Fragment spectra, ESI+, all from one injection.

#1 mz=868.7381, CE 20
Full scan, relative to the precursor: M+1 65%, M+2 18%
109.100 14 C8H13+
149.127 10
184.075 22 C12H10NO+
317.246 13 C21H33O2+
571.480 14
573.486 100 C37H65O4+
574.462 11
574.493 89
593.270 10
595.475 77 C39H63O4+
596.397 9
596.451 16
685.607 16 C45H81O4+ (C10H17NO2 lost)
851.687 12
Interpretation: The ion is C55H98NO6+. Observed at 7.7 min.

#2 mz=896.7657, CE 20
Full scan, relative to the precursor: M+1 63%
121.104 3
123.119 4
261.217 7
597.485 21 C39H65O4+
598.496 8
599.501 100 C39H67O4+
600.505 36
601.515 33 C39H69O4+
602.523 10
879.736 19 C57H99O6+ (NH3 lost)
879.780 4
880.720 6
880.760 6
896.764 28 C57H102NO6+ (precursor)
Interpretation: The ion is C57H102NO6+. Observed at 8.0 min.

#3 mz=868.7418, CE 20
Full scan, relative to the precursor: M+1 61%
109.102 7 C8H13+
121.101 7 C9H13+
239.236 12 C16H31O+
261.223 15 C18H29O+
571.478 8 C37H63O4+
573.494 100 C37H65O4+
574.497 45
575.505 9 C37H67O4+
593.280 13
595.475 55 C39H63O4+
596.474 28 C38H62NO4+
597.476 8
597.498 12
868.737 23 C55H98NO6+ (precursor)
Interpretation: The ion is C55H98NO6+. Observed at 7.6 min.

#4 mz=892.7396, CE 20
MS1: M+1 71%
317.249 6 C21H33O2+
335.265 5
595.448 22
595.477 35 C39H63O4+
596.479 7
597.486 100 C39H65O4+
598.485 19 C38H64NO4+
598.510 15
599.504 9 C39H67O4+
614.227 7
875.709 17 C57H95O6+ (NH3 lost)
875.745 8
876.722 11
892.744 24 C57H98NO6+ (precursor)
Interpretation: [M+NH4]+ of TG 54:8, C57H94O6 (rule-based lipid annotation). Observed at 7.5 min.

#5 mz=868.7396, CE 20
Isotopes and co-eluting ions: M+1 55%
131.086 4
243.205 5
261.221 18 C18H29O+
499.433 4 C30H59O5+
573.489 100 C37H65O4+
574.480 45 C36H64NO4+
575.497 11
595.475 62 C39H63O4+
596.484 22 C35H66NO6+
597.488 5
851.703 12
851.735 6
852.712 12 C54H94NO6+ (CH4 lost)
868.737 32 C55H98NO6+ (precursor)
Interpretation: The ion is C55H98NO6+. Likely class: Glycerolipids. Observed at 7.7 min.

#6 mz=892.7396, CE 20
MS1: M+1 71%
121.101 16 C9H13+
147.120 8
261.221 11 C18H29O+
305.301 11
555.206 13
595.472 58 C39H63O4+
596.479 20
597.471 59
597.495 100
598.494 27
599.491 10
875.719 18 C57H95O6+ (NH3 lost)
877.709 15
892.740 35 C57H98NO6+ (precursor)
Interpretation: The ion is C57H98NO6+. Likely class: Glycerolipids. Observed at 7.5 min.

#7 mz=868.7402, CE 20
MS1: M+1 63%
109.101 5 C8H13+
135.115 6 C10H15+
173.129 6
261.222 16 C18H29O+
573.443 7
573.486 100 C37H65O4+
574.489 41
575.495 13
595.474 45 C39H63O4+
596.474 23 C38H62NO4+
597.476 6
851.711 11 C55H95O6+ (NH3 lost)
852.712 5
868.737 20 C55H98NO6+ (precursor)
Interpretation: The ion is C55H98NO6+. Observed at 7.6 min.

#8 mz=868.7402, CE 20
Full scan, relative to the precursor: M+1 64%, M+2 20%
109.101 5 C8H13+
121.101 7 C9H13+
135.115 9
173.132 5 C13H17+
261.220 12 C18H29O+
573.490 100 C37H65O4+
574.492 40
575.505 6 C37H67O4+
595.472 52 C39H63O4+
596.476 27
851.715 14 C55H95O6+ (NH3 lost)
852.690 5
852.727 6
868.741 34 C55H98NO6+ (precursor)
Interpretation: Lipid: TG 52:6 (C55H94O6, [M+NH4]+). Only the total of carbons and double bonds is known. Observed at 7.7 min.

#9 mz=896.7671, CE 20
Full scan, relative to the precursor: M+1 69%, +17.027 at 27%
109.102 4
245.210 4 C14H29O3+
261.218 3
263.243 3
337.280 3
597.479 8
599.499 100 C39H67O4+
600.501 49
601.503 8
601.526 8
879.747 17 C57H99O6+ (NH3 lost)
880.744 10 C56H98NO6+ (CH4 lost)
896.763 27 C57H102NO6+ (precursor)
Interpretation: The ion is C57H102NO6+. Observed at 7.9 min.

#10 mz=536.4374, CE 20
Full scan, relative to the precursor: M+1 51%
105.069 67 C8H9+
119.086 83
121.103 47 C6H14FO+
145.097 32
157.101 100
161.133 83
169.108 34 C7H13N4O+
171.118 66
185.131 45
197.129 62
209.133 46
241.196 35
270.148 41
444.373 73
Interpretation: C29H55FN7O+ fits the precursor and fragments; [M+H]+ of C29H54FN7O. Structure not assigned. Observed at 7.7 min.

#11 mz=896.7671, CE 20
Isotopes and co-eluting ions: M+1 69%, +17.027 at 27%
123.111 4
261.222 7 C18H29O+
263.238 9 C18H31O+
597.473 11
599.503 100 C39H67O4+
600.462 8 C37H62NO5+
600.503 49
601.498 5
601.528 4
879.736 19 C57H99O6+ (NH3 lost)
880.737 8
881.742 4
896.755 23
Interpretation: The ion is C57H102NO6+. Observed at 7.9 min.

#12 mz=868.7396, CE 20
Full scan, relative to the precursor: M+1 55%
109.103 5 C8H13+
121.100 7 C9H13+
239.237 6 C16H31O+
261.220 23 C18H29O+
317.250 7 C21H33O2+
573.490 100 C37H65O4+
574.489 39 C36H64NO4+
575.501 9 C37H67O4+
595.472 57 C39H63O4+
595.495 17 C36H67O6+
596.476 28
851.706 13 C55H95O6+ (NH3 lost)
852.709 10 C54H94NO6+ (CH4 lost)
868.744 25 C55H98NO6+ (precursor)
Interpretation: The ion is C55H98NO6+. Observed at 7.7 min.

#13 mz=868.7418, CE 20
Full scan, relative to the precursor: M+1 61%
121.102 7 C9H13+
259.206 7 C18H27O+
261.222 14 C18H29O+
313.276 7 C19H37O3+
571.483 7
573.490 100 C37H65O4+
574.490 37 C36H64NO4+
575.491 13
595.446 17
595.477 47 C39H63O4+
596.475 24
851.721 16 C55H95O6+ (NH3 lost)
852.718 9
868.751 30
Interpretation: The ion is C55H98NO6+. Observed at 7.6 min.

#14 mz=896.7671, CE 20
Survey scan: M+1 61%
135.114 3
261.220 4 C18H29O+
263.236 6 C18H31O+
337.275 3
597.488 11 C39H65O4+
598.490 5
599.502 100 C39H67O4+
600.503 43
601.511 21
602.511 4
879.742 14 C57H99O6+ (NH3 lost)
880.749 7
881.731 7
896.761 28 C57H102NO6+ (precursor)
Interpretation: The ion is C57H102NO6+. Likely class: Glycerolipids. Observed at 7.9 min.

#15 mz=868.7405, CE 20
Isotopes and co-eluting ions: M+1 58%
173.120 9
261.219 10 C18H29O+
573.467 31
573.492 100 C37H65O4+
574.488 28 C36H64NO4+
574.508 9 C33H68NO6+
575.487 9
575.511 9
595.473 52 C39H63O4+
595.496 14 C36H67O6+
596.456 12
596.494 11 C35H66NO6+
851.715 12 C55H95O6+ (NH3 lost)
852.706 8 C54H94NO6+ (CH4 lost)
Interpretation: The ion is C55H98NO6+. Observed at 7.7 min.

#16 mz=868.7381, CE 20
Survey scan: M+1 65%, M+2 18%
184.076 12
261.230 10
313.273 9 C19H37O3+
573.490 100 C37H65O4+
574.467 10
574.510 39
592.251 30
593.268 10
595.476 75 C39H63O4+
596.477 14
596.505 15 C39H66NO3+
597.481 9
851.679 14
852.692 19
Interpretation: triacylglycerol; TG 52:6; C55H94O6; [M+NH4]+. Observed at 7.7 min.

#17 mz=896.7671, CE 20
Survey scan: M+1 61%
121.103 5
261.220 5 C18H29O+
263.237 6 C18H31O+
337.275 5 C21H37O3+
597.487 17 C39H65O4+
598.484 5 C38H64NO4+
599.503 100 C39H67O4+
600.506 44
601.513 23 C39H69O4+
602.514 8
879.702 4
879.743 14 C57H99O6+ (NH3 lost)
880.748 10 C56H98NO6+ (CH4 lost)
896.771 26 C57H102NO6+ (precursor)
Interpretation: triacylglycerol; TG 54:6; C57H98O6; [M+NH4]+. Observed at 8.0 min.

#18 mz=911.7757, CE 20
161.141 100
397.349 71 C28H45O+
541.475 44 C35H61N2O2+
614.226 46
766.771 46
907.127 44
Interpretation: The ion is C57H103N2O6+. Another ion of the same compound would help confirm this. Observed at 7.9 min.

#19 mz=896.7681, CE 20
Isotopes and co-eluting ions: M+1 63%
261.224 6 C18H29O+
263.239 6 C18H31O+
337.280 6
597.488 27 C39H65O4+
598.487 12 C38H64NO4+
599.501 100 C39H67O4+
600.501 57 C38H66NO4+
601.517 37 C39H69O4+
602.516 11 C38H68NO4+
879.714 6
879.755 9
880.746 6 C56H98NO6+ (CH4 lost)
881.749 5
896.772 31 C57H102NO6+ (precursor)
Interpretation: The ion is C57H102NO6+. Observed at 8.0 min.

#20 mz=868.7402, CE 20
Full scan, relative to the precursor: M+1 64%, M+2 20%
121.099 5
135.116 5 C10H15+
147.115 5 C11H15+
261.220 21 C18H29O+
573.488 100 C37H65O4+
574.493 47
575.490 10
595.470 51 C39H63O4+
596.471 25
597.460 5
851.715 13 C55H95O6+ (NH3 lost)
852.692 4
852.739 7
868.737 28 C55H98NO6+ (precursor)
Interpretation: The ion is C55H98NO6+. Likely class: Glycerolipids. Observed at 7.7 min.

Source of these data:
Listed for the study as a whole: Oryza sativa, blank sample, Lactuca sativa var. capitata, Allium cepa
Instrument: Waters Xevo G2 Q-Tof
This injection: cultivar: Coconut ice; organism: Helianthus annuus; tissue: leaf, stem; growth med: soil (promix and vermiculite)
Title: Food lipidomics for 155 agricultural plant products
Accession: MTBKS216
